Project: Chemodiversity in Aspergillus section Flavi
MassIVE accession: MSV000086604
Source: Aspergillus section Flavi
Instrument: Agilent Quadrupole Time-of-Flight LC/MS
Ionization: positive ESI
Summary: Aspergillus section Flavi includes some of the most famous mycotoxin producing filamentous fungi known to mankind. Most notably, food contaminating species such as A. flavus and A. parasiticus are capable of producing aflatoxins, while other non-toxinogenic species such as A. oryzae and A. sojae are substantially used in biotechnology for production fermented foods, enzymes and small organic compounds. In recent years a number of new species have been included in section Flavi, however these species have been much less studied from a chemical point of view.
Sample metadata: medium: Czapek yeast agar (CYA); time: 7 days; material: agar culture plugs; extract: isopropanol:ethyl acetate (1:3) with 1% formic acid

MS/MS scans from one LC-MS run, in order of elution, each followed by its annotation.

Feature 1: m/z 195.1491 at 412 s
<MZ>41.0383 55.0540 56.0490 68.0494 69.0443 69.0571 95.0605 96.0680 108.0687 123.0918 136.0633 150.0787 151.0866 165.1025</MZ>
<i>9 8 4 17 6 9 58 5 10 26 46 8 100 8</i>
<annotation>"C3H5+" "C4H7+" "C3H6N+" "C4H6N+" "C3H5N2+" "" "C5H7N2+" "" "C6H8N2+•" "C7H11N2+" "" "" "C8H11N2O+" "C9H13N2O+"</annotation>
Assignment: Composition C11H19N2O+; not identified further.

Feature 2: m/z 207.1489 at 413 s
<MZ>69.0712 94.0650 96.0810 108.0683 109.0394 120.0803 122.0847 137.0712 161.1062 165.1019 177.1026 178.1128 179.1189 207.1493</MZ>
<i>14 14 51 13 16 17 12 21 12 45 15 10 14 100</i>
<annotation>"" "C6H8N+" "C6H10N+" "C6H8N2+•" "C5H5N2O+" "C8H10N+" "" "C7H9N2O+" "C10H13N2+" "C9H13N2O+" "C10H13N2O+" "" "" "precursor"</annotation>
Assignment: Ion C12H19N2O+, likely [M+H]+ of C12H18N2O; structure open.

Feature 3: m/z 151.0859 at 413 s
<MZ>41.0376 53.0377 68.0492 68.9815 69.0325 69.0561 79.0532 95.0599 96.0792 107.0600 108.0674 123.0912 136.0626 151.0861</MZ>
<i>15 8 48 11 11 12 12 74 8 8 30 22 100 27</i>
<annotation>"C3H5+" "C4H5+" "C4H6N+" "" "C4H5O+" "" "C6H7+" "C5H7N2+" "" "C6H7N2+" "C6H8N2+•" "C7H11N2+" "C7H8N2O+•" "precursor"</annotation>
Assignment: Ion C8H11N2O+, likely [M+H]+ of C8H10N2O; structure open.

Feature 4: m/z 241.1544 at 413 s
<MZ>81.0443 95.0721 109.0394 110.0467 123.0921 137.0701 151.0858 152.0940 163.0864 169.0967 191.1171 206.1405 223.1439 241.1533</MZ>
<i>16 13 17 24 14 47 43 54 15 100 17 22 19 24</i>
<annotation>"C4H5N2+" "" "C5H5N2O+" "C5H6N2O+•" "C7H11N2+" "C7H9N2O+" "C8H11N2O+" "C8H12N2O+•" "C9H11N2O+" "C8H13N2O2+" "C11H15N2O+" "C12H18N2O+•" "C12H19N2O2+" "precursor"</annotation>
Assignment: Ion C12H21N2O3+, likely [M+H]+ of C12H20N2O3; structure open.
Structure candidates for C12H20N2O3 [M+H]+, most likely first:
- 19% Neohydroxyaspergillic Acid, CC(C)Cc1ncc(C(O)C(C)C)n(O)c1=O
- 16% CCC(C)(O)c1cnc(CC(C)C)c(=O)n1O
- 65% not listed

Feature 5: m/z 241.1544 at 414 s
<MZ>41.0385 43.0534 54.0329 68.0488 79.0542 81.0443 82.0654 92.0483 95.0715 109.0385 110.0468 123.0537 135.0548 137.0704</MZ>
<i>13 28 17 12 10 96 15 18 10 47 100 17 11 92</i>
<annotation>"C3H5+" "C3H7+" "C3H4N+" "C4H6N+" "C6H7+" "C4H5N2+" "C5H8N+" "C6H6N+" "" "C5H5N2O+" "C5H6N2O+•" "" "" "C7H9N2O+"</annotation>
Assignment: Ion C12H21N2O3+, likely [M+H]+ of C12H20N2O3; structure open.
Structure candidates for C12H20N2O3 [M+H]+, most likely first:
- 23% CCC(C)(O)c1cnc(CC(C)C)c(=O)n1O
- 19% Neohydroxyaspergillic Acid, CC(C)Cc1ncc(C(O)C(C)C)n(O)c1=O
- 58% not listed
